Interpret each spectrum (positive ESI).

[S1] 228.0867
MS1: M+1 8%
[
(80.0495,0.05) "C5H6N+"
(95.0493,0.02)
(126.0552,0.05) "C6H8NO2+"
(128.0341,0.12) "C5H6NO3+"
(138.0549,0.06) "C7H8NO2+"
(138.0913,0.08) "C8H12NO+"
(146.0453,0.05) "C5H8NO4+"
(154.0499,1.00) "C7H8NO3+"
(164.0704,0.07) "C9H10NO2+"
(165.0584,0.02)
(166.0864,0.03)
(180.0656,0.10) "C9H10NO3+"
(182.0816,0.04)
(192.0656,0.03)
(210.0760,0.23) "C10H12NO4+"
(228.0866,0.67) "precursor"
]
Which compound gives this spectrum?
The ion is C10H14NO5+. Estimated probability 0.99. Elutes at 3.7 min. CE 30.

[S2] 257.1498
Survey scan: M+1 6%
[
(70.0653,0.35) "C4H8N+"
(112.0758,1.00) "C6H10NO+"
(116.0709,0.03)
(125.0711,0.04) "C6H9N2O+"
(140.0707,0.74) "C7H10NO2+"
(211.1447,0.03)
(257.1488,0.03) "precursor"
]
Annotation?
The ion is C12H21N2O4+. Likely class: Carboxylic acids and derivatives. Estimated probability 1.00. Elutes at 3.9 min. CE 30.

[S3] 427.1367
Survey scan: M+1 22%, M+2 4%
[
(64.9717,0.17)
(265.0830,1.00) "C12H18KO4+"
(265.1388,0.23)
(330.1720,0.15)
]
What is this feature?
Ion C18H28KO9+, likely [M+K]+ of C18H28O9; structure open. Another ion of the same compound would help confirm this. Estimated probability 0.92. Elutes at 4.1 min. CE 30.

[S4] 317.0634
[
(95.0858,0.02) "C7H11+"
(101.0237,0.01) "C4H5O3+"
(106.0288,0.02)
(107.0328,0.02)
(113.8772,0.01)
(119.0854,0.09) "C9H11+"
(124.0394,0.06)
(125.0430,0.06)
(137.0963,0.12) "C9H13O+"
(156.1388,0.02)
(165.0906,0.02) "C10H13O2+"
(196.1699,0.02)
(201.1122,0.24)
(271.0646,0.02)
(299.0604,0.02)
(299.0966,0.02)
(302.0446,0.02)
(317.0651,1.00) "precursor"
]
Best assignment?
Ion C11H18KO8+, likely [M+K]+ of C11H18O8; structure open. Another ion of the same compound would help confirm this. Estimated probability 0.92. Elutes at 4.5 min. CE 30.

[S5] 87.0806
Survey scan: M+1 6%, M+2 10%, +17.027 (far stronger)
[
(57.0703,0.09) "C4H9+"
(58.9953,0.07)
(69.0701,1.00) "C5H9+"
(70.0657,0.07)
(87.0805,0.69) "precursor"
]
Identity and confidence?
The ion is C5H11O+. Possibly formed in the source. Estimated probability 1.00. Elutes at 4.6 min. CE 30.

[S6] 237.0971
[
(55.0546,0.14) "C4H7+"
(69.0700,0.28) "C5H9+"
(70.0733,0.20)
(75.0441,0.30) "C3H7O2+"
(79.0543,0.15) "C6H7+"
(85.0285,1.00) "C4H5O2+"
(93.0699,0.26) "C7H9+"
(94.0733,0.35)
(96.0808,0.15)
(97.0286,0.17) "C5H5O2+"
(97.0841,0.17)
(122.1046,0.17)
(127.0390,0.24) "C6H7O3+"
(139.1313,0.37)
(145.0496,0.29) "C6H9O4+"
(156.0924,0.16)
(162.0373,0.20)
(191.1102,0.18)
]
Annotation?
The ion is C9H17O7+. Another ion of the same compound would help confirm this. Estimated probability 0.96. Elutes at 4.7 min. CE 30.

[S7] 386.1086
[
(280.0816,0.05) "C13H14NO6+"
(340.1029,1.00) "C15H18NO8+"
(386.1085,0.32) "precursor"
]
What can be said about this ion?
The ion is C16H20NO10+. Estimated probability 0.98. Elutes at 4.7 min. CE 30.

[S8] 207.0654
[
(55.0546,0.09) "C4H7+"
(81.0700,0.04)
(91.0543,0.16) "C7H7+"
(95.0857,0.05)
(97.1012,0.19)
(119.0492,0.47) "C8H7O+"
(123.0804,0.06) "C8H11O+"
(125.0962,0.11)
(147.0441,0.52) "C9H7O2+"
(157.0399,0.05)
(161.0992,0.07)
(175.0391,1.00) "C10H7O3+"
(179.0703,0.05) "C10H11O3+"
(189.0945,0.71)
(192.0414,0.02)
(207.0653,0.43) "precursor"
]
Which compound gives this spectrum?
[M+H-H2O]+ of C11H12O5: Sinapic acid, COc1cc(C=CC(=O)O)cc(OC)c1O, or an isomer much like it. Estimated probability 0.91. Elutes at 4.9 min. CE 30.
Structure candidates for C11H12O5 [M+H-H2O]+, most likely first: 0.21 Sinapic acid, COc1cc(C=CC(=O)O)cc(OC)c1O | 0.79 none of these

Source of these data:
Sample origin: Arabidopsis thaliana
Acquired on: Thermo Q Exactive HF hybrid Orbitrap
Method: HILIC amide, positive mode
Material: plant tissue
Data set: Arabidopsis Nit1 knockout metabolomics
